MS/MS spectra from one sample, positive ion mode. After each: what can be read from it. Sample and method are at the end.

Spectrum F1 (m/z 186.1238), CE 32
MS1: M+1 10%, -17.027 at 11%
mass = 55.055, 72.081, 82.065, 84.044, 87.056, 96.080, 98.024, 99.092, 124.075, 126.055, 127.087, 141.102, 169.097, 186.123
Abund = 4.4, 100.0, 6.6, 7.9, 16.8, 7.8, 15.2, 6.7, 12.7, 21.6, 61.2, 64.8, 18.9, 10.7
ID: Best ion formula, uncertain: C8H16N3O2+. Class: Carboxylic acids and derivatives. Eluted at 5.7 min.
Peak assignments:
- 55.055 C4H7+
- 72.081 C4H10N+
- 82.065 C5H8N+
- 84.044 C4H6NO+
- 87.056 C3H7N2O+
- 96.080 C6H10N+
- 98.024 C4H4NO2+
- 99.092 C5H11N2+
- 124.075 C7H10NO+
- 126.055 C6H8NO2+
- 127.087 C6H11N2O+
- 141.102 C7H13N2O+
- 169.097 C8H13N2O2+
- 186.123 precursor

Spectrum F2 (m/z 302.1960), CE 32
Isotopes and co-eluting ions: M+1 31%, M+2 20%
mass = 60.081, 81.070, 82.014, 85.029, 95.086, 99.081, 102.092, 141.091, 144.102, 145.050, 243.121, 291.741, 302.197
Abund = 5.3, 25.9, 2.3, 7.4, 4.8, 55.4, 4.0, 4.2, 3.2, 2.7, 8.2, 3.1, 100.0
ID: The ion is C15H28NO5+. Eluted at 5.8 min.
Peak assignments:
- 60.081 C3H10N+
- 81.070 C6H9+
- 85.029 C4H5O2+
- 95.086 C7H11+
- 99.081 C6H11O+
- 102.092 C5H12NO+
- 141.091 C8H13O2+
- 144.102 C7H14NO2+
- 145.050 C6H9O4+
- 302.197 precursor

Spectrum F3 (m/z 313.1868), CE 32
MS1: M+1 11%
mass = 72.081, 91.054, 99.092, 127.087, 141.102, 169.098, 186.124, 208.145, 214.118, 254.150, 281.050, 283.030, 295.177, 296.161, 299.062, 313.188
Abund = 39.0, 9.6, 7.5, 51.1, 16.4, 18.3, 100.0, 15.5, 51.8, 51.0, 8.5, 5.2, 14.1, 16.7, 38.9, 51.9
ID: The ion is C14H25N4O4+. Eluted at 5.7 min.
Peak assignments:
- 72.081 C4H10N+
- 91.054 C7H7+
- 99.092 C5H11N2+
- 127.087 C6H11N2O+
- 141.102 C7H13N2O+
- 169.098 C8H13N2O2+
- 186.124 C8H16N3O2+
- 208.145 C11H18N3O+
- 214.118 C9H16N3O3+
- 254.150 C12H20N3O3+
- 295.177 C14H23N4O3+
- 296.161 C14H22N3O4+
- 313.188 precursor

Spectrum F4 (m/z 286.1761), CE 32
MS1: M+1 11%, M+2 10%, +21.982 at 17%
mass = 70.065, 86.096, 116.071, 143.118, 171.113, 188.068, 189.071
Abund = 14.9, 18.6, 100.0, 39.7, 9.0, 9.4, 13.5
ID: Ion C13H24N3O4+, likely [M+H]+ of C13H23N3O4; structure open. Class: Carboxylic acids and derivatives. Eluted at 5.8 min.
Peak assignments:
- 70.065 C4H8N+
- 86.096 C5H12N+
- 116.071 C5H10NO2+
- 143.118 C7H15N2O+
- 171.113 C8H15N2O2+
Candidates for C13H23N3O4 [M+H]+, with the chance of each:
- Gly-Leu-Pro, CC(C)CC(NC(=O)CN)C(=O)N1CCCC1C(=O)O, p=14%
- Ala-Val-Pro, CC(N)C(=O)NC(C(=O)N1CCCC1C(=O)O)C(C)C, p=9%
- Gly-Ile-Pro, CCC(C)C(NC(=O)CN)C(=O)N1CCCC1C(=O)O, p=6%
- CC(C)CC(N)C(=O)NCC(=O)N1CCCC1C(=O)O, p=6%
- Val-Ala-Pro, CC(NC(=O)C(N)C(C)C)C(=O)N1CCCC1C(=O)O, p=3%
- none of these, p=62%

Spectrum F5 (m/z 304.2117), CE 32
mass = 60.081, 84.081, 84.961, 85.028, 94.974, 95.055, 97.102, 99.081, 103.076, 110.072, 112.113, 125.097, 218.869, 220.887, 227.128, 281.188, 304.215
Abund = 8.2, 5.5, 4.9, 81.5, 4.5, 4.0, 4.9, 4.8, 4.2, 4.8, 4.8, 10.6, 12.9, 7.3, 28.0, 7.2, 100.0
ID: Fragments are those of a acylcarnitine. Mass fits CAR 8:0;O, C15H29NO5, as [M+H]+. Only the carbons, unsaturation and extra oxygens of the chain are known. Eluted at 5.8 min.
Peak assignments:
- 60.081 C3H10N+
- 84.081 C5H10N+
- 85.028 C4H5O2+
- 97.102 C7H13+
- 99.081 C6H11O+
- 103.076 C5H11O2+
- 112.113 C7H14N+
- 125.097 C8H13O+
- 227.128 C12H19O4+
- 304.215 precursor

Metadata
Organism or sample type: Homo sapiens
Instrument: Thermo Q Exactive HF-X Orbitrap
Study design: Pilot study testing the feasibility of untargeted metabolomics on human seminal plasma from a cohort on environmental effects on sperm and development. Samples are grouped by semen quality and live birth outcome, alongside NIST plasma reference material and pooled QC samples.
Sample: birth outcome: Not-live birth; clinical group: normal semen quality; material: seminal plasma; chromatography: Reversed phase; Acquity UPLC HSS T3 C18 (100 x 2.1mm, 1.8um)
Study: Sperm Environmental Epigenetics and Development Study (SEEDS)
